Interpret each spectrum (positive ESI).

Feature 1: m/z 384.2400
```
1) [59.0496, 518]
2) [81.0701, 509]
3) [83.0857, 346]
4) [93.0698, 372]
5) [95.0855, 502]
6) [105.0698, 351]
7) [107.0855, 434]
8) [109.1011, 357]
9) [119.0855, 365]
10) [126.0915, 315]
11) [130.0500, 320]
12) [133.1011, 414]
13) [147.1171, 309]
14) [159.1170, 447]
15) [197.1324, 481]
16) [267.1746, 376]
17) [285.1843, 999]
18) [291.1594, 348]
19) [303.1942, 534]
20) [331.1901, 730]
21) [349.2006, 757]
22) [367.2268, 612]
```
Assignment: Composition C20H34NO6+; not identified further. Retention 195 s.
Assigned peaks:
  349.2006 C20H29O5+ (loss of H2O + NH3)
  331.1901 C20H27O4+ (loss of 2 H2O + NH3)
  303.1942 C19H27O3+ (loss of CH7NO3)
  291.1594 C17H23O4+ (loss of C3H11NO2)
  285.1843 C19H25O2+ (loss of CH9NO4)
  267.1746 C19H23O+ (loss of CH11NO5)
  197.1324 C15H17+ (loss of C5H17NO6)
  159.1170 C12H15+
  147.1171 C11H15+
  133.1011 C10H13+
  119.0855 C9H11+
  109.1011 C8H13+
  107.0855 C8H11+
  105.0698 C8H9+
  95.0855 C7H11+
  93.0698 C7H9+
  83.0857 C6H11+
  81.0701 C6H9+
  59.0496 C3H7O+

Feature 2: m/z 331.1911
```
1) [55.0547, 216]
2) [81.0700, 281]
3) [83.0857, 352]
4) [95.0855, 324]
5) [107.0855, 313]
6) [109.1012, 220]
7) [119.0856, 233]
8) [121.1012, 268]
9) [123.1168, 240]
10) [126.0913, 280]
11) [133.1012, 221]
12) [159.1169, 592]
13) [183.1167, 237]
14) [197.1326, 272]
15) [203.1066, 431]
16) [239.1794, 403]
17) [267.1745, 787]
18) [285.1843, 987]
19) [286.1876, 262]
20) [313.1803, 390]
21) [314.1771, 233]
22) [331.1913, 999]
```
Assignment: Composition C20H27O4+; not identified further. Retention 189 s.
Assigned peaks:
  331.1913 precursor
  313.1803 C20H25O3+ (loss of H2O)
  285.1843 C19H25O2+ (loss of CH2O2)
  267.1745 C19H23O+ (loss of CH2O2 + H2O)
  239.1794 C18H23+ (loss of C2H4O4)
  203.1066 C13H15O2+ (loss of C7H12O2)
  197.1326 C15H17+ (loss of C5H10O4)
  183.1167 C14H15+ (loss of C6H12O4)
  159.1169 C12H15+ (loss of C8H12O4)
  133.1012 C10H13+ (loss of C10H14O4)
  123.1168 C9H15+
  119.0856 C9H11+
  109.1012 C8H13+
  107.0855 C8H11+
  95.0855 C7H11+
  83.0857 C6H11+
  81.0700 C6H9+
  55.0547 C4H7+

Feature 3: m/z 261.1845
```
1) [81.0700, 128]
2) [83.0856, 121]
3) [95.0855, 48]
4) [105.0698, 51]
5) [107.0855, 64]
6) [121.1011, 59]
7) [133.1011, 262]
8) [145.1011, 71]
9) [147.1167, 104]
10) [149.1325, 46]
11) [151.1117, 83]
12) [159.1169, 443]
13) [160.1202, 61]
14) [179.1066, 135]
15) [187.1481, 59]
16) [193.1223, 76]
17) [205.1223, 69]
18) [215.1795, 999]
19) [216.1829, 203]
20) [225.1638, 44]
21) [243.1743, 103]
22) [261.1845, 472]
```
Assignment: Composition C17H25O2+; not identified further. Retention 192 s.
Assigned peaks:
  261.1845 precursor
  243.1743 C17H23O+ (loss of H2O)
  225.1638 C17H21+ (loss of 2 H2O)
  215.1795 C16H23+ (loss of CH2O2)
  205.1223 C13H17O2+ (loss of C4H8)
  193.1223 C12H17O2+ (loss of C5H8)
  187.1481 C14H19+ (loss of C3H6O2)
  179.1066 C11H15O2+ (loss of C6H10)
  159.1169 C12H15+ (loss of C5H10O2)
  151.1117 C10H15O+ (loss of C7H10O)
  149.1325 C11H17+ (loss of C6H8O2)
  147.1167 C11H15+ (loss of C6H10O2)
  145.1011 C11H13+ (loss of C6H12O2)
  133.1011 C10H13+ (loss of C7H12O2)
  107.0855 C8H11+ (loss of C9H14O2)
  105.0698 C8H9+ (loss of C9H16O2)
  95.0855 C7H11+ (loss of C10H14O2)
  83.0856 C6H11+ (loss of C11H14O2)
  81.0700 C6H9+ (loss of C11H16O2)

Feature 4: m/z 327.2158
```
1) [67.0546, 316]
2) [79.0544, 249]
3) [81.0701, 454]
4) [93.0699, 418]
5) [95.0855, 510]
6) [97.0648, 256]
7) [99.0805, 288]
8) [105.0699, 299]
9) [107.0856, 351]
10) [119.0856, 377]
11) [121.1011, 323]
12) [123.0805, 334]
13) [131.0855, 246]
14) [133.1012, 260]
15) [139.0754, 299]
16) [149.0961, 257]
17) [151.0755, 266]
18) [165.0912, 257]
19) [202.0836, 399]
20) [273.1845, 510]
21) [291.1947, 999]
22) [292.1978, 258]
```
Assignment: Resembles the [M+H-H2O]+ spectrum of FA 18:2;O3 (m/z 311.2217); the precursor differs by +O. 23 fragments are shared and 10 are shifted. That gives C18H31O5+. The link is tentative. Retention 190 s.
Assigned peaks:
  291.1947 C18H27O3+ (loss of 2 H2O)
  273.1845 C18H25O2+ (loss of 3 H2O)
  165.0912 C10H13O2+ (loss of C8H18O3)
  151.0755 C9H11O2+ (loss of C9H20O3)
  149.0961 C10H13O+ (loss of C8H18O4)
  139.0754 C8H11O2+ (loss of C10H20O3)
  133.1012 C10H13+ (loss of C8H18O5)
  131.0855 C10H11+ (loss of C8H20O5)
  123.0805 C8H11O+
  119.0856 C9H11+
  107.0856 C8H11+
  105.0699 C8H9+
  99.0805 C6H11O+
  97.0648 C6H9O+
  95.0855 C7H11+
  93.0699 C7H9+
  81.0701 C6H9+
  79.0544 C6H7+
  67.0546 C5H7+

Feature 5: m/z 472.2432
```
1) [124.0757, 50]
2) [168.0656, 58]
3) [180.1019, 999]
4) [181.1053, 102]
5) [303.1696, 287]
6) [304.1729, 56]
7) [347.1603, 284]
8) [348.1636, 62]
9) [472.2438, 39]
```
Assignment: Unknown. Retention 191 s.

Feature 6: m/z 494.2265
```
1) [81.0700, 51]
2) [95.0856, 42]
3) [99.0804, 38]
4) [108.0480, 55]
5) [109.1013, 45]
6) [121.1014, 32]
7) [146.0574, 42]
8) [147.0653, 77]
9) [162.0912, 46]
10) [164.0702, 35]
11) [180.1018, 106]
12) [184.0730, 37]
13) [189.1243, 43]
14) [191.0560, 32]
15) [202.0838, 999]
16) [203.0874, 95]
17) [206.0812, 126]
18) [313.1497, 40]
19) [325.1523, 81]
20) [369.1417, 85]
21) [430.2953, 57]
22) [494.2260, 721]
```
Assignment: Unassigned. Retention 192 s.

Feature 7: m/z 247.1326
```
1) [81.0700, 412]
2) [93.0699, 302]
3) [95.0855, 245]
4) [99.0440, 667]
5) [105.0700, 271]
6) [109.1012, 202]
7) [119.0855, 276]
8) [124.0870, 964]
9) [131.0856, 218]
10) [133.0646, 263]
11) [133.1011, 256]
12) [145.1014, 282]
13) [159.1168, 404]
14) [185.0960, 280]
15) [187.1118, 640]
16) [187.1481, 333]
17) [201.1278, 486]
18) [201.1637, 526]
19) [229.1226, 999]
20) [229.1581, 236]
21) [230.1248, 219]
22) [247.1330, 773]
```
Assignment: Composition C15H19O3+; not identified further. Retention 194 s.
Assigned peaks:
  247.1330 precursor
  229.1226 C15H17O2+ (loss of H2O)
  201.1278 C14H17O+ (loss of CH2O2)
  187.1118 C13H15O+ (loss of C2H4O2)
  185.0960 C13H13O+ (loss of C2H6O2)
  159.1168 C12H15+ (loss of C3H4O3)
  145.1014 C11H13+ (loss of C4H6O3)
  133.1011 C10H13+ (loss of C5H6O3)
  133.0646 C9H9O+ (loss of C6H10O2)
  131.0856 C10H11+ (loss of C5H8O3)
  119.0855 C9H11+ (loss of C6H8O3)
  109.1012 C8H13+ (loss of C7H6O3)
  105.0700 C8H9+ (loss of C7H10O3)
  99.0440 C5H7O2+ (loss of C10H12O)
  95.0855 C7H11+ (loss of C8H8O3)
  93.0699 C7H9+ (loss of C8H10O3)
  81.0700 C6H9+ (loss of C9H10O3)

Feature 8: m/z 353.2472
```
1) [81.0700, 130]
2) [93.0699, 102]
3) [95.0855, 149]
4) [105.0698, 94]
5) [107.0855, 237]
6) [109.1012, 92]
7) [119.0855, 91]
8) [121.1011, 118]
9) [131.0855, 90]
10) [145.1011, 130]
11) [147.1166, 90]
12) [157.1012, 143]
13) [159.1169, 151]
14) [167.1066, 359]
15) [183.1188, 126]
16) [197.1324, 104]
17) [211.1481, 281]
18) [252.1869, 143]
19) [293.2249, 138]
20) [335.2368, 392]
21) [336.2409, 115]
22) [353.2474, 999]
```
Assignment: Tentative composition C24H33O2+. Retention 189 s.
Assigned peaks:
  353.2474 precursor
  335.2368 C24H31O+ (loss of H2O)
  293.2249 C22H29+ (loss of C2H4O2)
  252.1869 C19H24+•
  211.1481 C16H19+ (loss of C8H14O2)
  197.1324 C15H17+ (loss of C9H16O2)
  167.1066 C10H15O2+ (loss of C14H18)
  159.1169 C12H15+ (loss of C12H18O2)
  157.1012 C12H13+ (loss of C12H20O2)
  147.1166 C11H15+
  145.1011 C11H13+
  131.0855 C10H11+
  119.0855 C9H11+
  109.1012 C8H13+
  107.0855 C8H11+
  105.0698 C8H9+
  95.0855 C7H11+
  93.0699 C7H9+
  81.0700 C6H9+

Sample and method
Organism: Rattus norvegicus
MS platform: Q Exactive
Preparation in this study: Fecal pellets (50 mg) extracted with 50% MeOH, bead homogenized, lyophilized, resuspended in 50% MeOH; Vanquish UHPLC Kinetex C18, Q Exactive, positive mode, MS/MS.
Material: feces
Study: ONR RatStudy
Tags: Sleep Deprivation
